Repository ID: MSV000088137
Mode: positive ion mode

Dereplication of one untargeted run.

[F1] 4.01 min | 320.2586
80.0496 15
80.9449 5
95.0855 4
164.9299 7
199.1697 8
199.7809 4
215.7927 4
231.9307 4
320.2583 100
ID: Ion formula C20H34NO2+; adduct and structure open. (p = 0.94).
Peak assignments: 320.2583 = precursor; 199.1697 = C12H23O2+; 95.0855 = C7H11+; 80.0496 = C5H6N+

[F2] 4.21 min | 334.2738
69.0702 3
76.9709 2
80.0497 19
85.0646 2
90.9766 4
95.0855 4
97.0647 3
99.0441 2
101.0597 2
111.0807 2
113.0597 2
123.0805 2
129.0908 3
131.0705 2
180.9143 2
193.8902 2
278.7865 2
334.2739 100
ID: Ion formula C21H36NO2+; adduct and structure open. (p = 0.92).
Peak assignments: 334.2739 = precursor; 129.0908 = C7H13O2+; 123.0805 = C8H11O+; 113.0597 = C6H9O2+; 111.0807 = C7H11O+; 101.0597 = C5H9O2+; 99.0441 = C5H7O2+; 97.0647 = C6H9O+; 95.0855 = C7H11+; 85.0646 = C5H9O+; 80.0497 = C5H6N+; 69.0702 = C5H9+

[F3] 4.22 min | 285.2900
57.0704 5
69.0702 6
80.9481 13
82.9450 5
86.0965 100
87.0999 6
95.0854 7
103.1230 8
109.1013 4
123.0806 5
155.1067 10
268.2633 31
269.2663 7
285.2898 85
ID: C17H37N2O+; most likely C17H36N2O as [M+H]+. No structure assigned. Likely class: Fatty Acyls. (p = 0.96).
Peak assignments: 285.2898 = precursor; 268.2633 = C17H34NO+; 123.0806 = C8H11O+; 109.1013 = C8H13+; 103.1230 = C5H15N2+; 95.0854 = C7H11+; 86.0965 = C5H12N+; 69.0702 = C5H9+; 57.0704 = C4H9+
Chance of each structure for C17H36N2O [M+H]+: N-(5-aminopentyl)dodecanamide, CCCCCCCCCCCC(=O)NCCCCCN (in silico): 0.09; 7-amino-N-decylheptanamide, CCCCCCCCCCNC(=O)CCCCCCN: 0.05; N-(6-aminohexyl)undecanamide, CCCCCCCCCCC(=O)NCCCCCCN: 0.03; something else: 0.83

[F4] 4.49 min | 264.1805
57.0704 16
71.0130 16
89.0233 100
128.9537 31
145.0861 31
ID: Ion formula C12H26NO5+; adduct and structure open. This ion alone may not settle the call. (p = 0.94).
Peak assignments: 145.0861 = C7H13O3+; 89.0233 = C3H5O3+; 71.0130 = C3H3O2+; 57.0704 = C4H9+

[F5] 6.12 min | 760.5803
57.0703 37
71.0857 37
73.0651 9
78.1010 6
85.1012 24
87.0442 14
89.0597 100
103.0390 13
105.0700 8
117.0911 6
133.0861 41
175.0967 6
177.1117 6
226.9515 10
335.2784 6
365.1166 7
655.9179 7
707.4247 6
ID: C38H82NO13+; most likely C38H78O13 as [M+NH4]+. No structure assigned. Likely class: Organooxygen compounds. (p = 0.95).
Peak assignments: 335.2784 = C18H39O5+; 177.1117 = C8H17O4+; 175.0967 = C8H15O4+; 133.0861 = C6H13O3+; 117.0911 = C6H13O2+; 105.0700 = C8H9+; 103.0390 = C4H7O3+; 89.0597 = C4H9O2+; 87.0442 = C4H7O2+; 85.1012 = C6H13+; 73.0651 = C4H9O+; 71.0857 = C5H11+; 57.0703 = C4H9+
Chance of each structure for C38H78O13 [M+NH4]+: CCCCCCCCCCCCCCOCCOCCOCCOCCOCCOCCOCCOCCOCCOCCOCCOCCO: 0.52; something else: 0.48
